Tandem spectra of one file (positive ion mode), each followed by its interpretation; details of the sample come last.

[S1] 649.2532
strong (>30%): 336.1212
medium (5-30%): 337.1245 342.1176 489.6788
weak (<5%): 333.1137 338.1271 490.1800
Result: Composition C36H38N2NaO8+; not identified further. It comes off at 6.1 min.
Peak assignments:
336.1212: C18H19NNaO4+

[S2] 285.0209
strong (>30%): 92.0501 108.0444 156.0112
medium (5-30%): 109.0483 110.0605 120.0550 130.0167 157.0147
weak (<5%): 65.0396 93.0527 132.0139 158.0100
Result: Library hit: Sulfachloropyridazine; C10H9ClN4O2S; [M+H]+; Nc1ccc(S(=O)(=O)Nc2ccc(Cl)nn2)cc1. It comes off at 3.5 min.
Peak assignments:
92.0501: C6H6N+ from *c1ccc(N)cc1
108.0444: C6H6NO+
110.0605: C6H8NO+
120.0550: C6H6N3+
130.0167: C4H5ClN3+ from *Nc1ccc(Cl)nn1
156.0112: C6H6NO2S+ from *S(=O)(=O)c1ccc(N)cc1

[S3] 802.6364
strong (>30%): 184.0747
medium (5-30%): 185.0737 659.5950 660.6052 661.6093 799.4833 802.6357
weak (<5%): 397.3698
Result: phosphatidylcholine; PC 37:1; C45H88NO8P; [M+H]+. Sum composition; the individual chains are not resolved. It comes off at 9.9 min.
Peak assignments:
659.5950: C43H79O4+
660.6052: C39H83NO4P+
802.6357: precursor

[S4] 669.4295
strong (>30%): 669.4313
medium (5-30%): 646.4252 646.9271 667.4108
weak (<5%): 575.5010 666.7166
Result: Unassigned. It comes off at 9.8 min.

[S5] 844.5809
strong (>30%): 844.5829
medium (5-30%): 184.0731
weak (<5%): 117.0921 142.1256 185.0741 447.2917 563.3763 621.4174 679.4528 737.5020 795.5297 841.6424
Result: The ion is best explained as C49H83NO8P+. It comes off at 10.5 min.
Peak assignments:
184.0731: C5H15NO4P+
563.3763: C32H54NO5P+•
795.5297: C48H76O7P+
844.5829: precursor

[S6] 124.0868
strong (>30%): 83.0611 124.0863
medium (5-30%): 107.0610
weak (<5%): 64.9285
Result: Composition C6H10N3+; not identified further. It comes off at 13.1 min.
Peak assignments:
83.0611: C4H7N2+
107.0610: C6H7N2+
124.0863: precursor

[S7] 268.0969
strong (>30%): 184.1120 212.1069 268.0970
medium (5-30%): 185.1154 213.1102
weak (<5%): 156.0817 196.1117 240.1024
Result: Composition C16H14NO3+; not identified further. Likely class: Coumarins and derivatives. It comes off at 6.1 min.
Peak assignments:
184.1120: C13H14N+
196.1117: C14H14N+
212.1069: C14H14NO+
268.0970: precursor

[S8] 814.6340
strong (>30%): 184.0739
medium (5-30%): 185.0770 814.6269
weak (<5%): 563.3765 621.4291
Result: PC 38:2, C46H88NO8P, [M+H]+; phosphatidylcholine by its class-specific fragments. It comes off at 10.3 min.
Peak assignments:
184.0739: C5H15NO4P+
814.6269: precursor

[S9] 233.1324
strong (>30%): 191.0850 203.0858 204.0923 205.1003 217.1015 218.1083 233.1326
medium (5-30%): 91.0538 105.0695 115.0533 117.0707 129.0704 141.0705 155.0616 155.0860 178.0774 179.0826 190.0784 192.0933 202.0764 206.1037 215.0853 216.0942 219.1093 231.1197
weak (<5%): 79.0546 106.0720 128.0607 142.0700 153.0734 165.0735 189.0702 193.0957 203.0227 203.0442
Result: Composition C18H17+; not identified further. It comes off at 5.1 min.
Peak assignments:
91.0538: C7H7+
105.0695: C8H9+
117.0707: C9H9+
129.0704: C10H9+
141.0705: C11H9+
155.0860: C12H11+
178.0774: C14H10+•
189.0702: C15H9+
190.0784: C15H10+•
191.0850: C15H11+
192.0933: C15H12+•
203.0858: C16H11+
217.1015: C17H13+
218.1083: C17H14+•
233.1326: precursor

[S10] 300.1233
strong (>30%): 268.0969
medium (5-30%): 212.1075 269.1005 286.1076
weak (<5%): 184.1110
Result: Ion C17H18NO4+, likely [M+H]+ of C17H17NO4; structure open. It comes off at 5.7 min.
Chance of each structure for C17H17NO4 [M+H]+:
COC(=O)c1cc2cc3c4c(c2oc1=O)CCCN4CCC3 (in silico) 0.20
none of these 0.80
Peak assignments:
212.1075: C14H14NO+
268.0969: C16H14NO3+
286.1076: C16H16NO4+

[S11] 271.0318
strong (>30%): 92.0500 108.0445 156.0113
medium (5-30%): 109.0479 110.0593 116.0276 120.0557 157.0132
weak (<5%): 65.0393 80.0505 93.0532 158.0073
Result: [M+H]+ of sulfamethizole (C9H10N4O2S2); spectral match. Cc1nnc(NS(=O)(=O)c2ccc(N)cc2)s1 A positional isomer or stereoisomer could give the same spectrum. It comes off at 3.1 min.
Peak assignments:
65.0393: C5H5+
80.0505: C5H6N+
92.0500: C6H6N+ from *c1ccc(N)cc1
108.0445: C6H6NO+
110.0593: C6H8NO+
116.0276: C3H6N3S+
120.0557: C6H6N3+
156.0113: C6H6NO2S+ from *S(=O)(=O)c1ccc(N)cc1

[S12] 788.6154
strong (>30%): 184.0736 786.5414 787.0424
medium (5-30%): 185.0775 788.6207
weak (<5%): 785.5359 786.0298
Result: phosphatidylcholine; PC 36:1; C44H86NO8P; [M+H]+. It comes off at 10.1 min.
Peak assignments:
184.0736: C5H15NO4P+
788.6207: precursor

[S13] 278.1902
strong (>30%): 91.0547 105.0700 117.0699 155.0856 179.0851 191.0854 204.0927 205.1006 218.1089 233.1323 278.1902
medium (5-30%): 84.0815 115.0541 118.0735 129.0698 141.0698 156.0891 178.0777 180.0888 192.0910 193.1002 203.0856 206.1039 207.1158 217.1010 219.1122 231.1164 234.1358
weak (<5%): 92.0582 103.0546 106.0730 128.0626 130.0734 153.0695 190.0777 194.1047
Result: Composition C20H24N+; not identified further. It comes off at 5.1 min.
Peak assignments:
84.0815: C5H10N+
91.0547: C7H7+
103.0546: C8H7+
105.0700: C8H9+
115.0541: C9H7+
117.0699: C9H9+
129.0698: C10H9+
141.0698: C11H9+
155.0856: C12H11+
178.0777: C14H10+•
179.0851: C14H11+
191.0854: C15H11+
204.0927: C16H12+•
205.1006: C16H13+
218.1089: C17H14+•
233.1323: C18H17+
278.1902: precursor

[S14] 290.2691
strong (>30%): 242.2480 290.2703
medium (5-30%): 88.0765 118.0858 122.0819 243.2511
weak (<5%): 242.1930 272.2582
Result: Composition C16H36NO3+; not identified further. It comes off at 5.8 min.
Peak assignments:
88.0765: C4H10NO+
118.0858: C5H12NO2+
122.0819: C4H12NO3+
242.2480: C15H32NO+
290.2703: precursor

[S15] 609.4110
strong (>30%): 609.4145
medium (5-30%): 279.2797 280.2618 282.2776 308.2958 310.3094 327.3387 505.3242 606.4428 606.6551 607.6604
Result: Unknown. It comes off at 10.9 min.

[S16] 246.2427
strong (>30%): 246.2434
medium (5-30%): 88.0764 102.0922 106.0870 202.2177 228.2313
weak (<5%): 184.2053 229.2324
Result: Composition C14H32NO2+; not identified further. It comes off at 5.0 min.
Peak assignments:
184.2053: C12H26N+
228.2313: C14H30NO+
246.2434: precursor

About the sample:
Instrument: maXis
Preparation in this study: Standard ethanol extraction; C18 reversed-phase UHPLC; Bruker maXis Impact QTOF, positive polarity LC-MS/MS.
Study design: Global FoodOmics survey of grain, nut, seed and legume foods, each extracted with ethanol and profiled by untargeted LC-MS/MS. The runs compare food types; no intervention is applied.
Run details: run type: standard; material: standard mix; method: C18 RP-UHPLC, positive mode, maXis Impact
Data set: GFOP - Food - Plate11 grain nut
Tags: Global FoodOmics, GFOP, food, grain, nut, metabolome
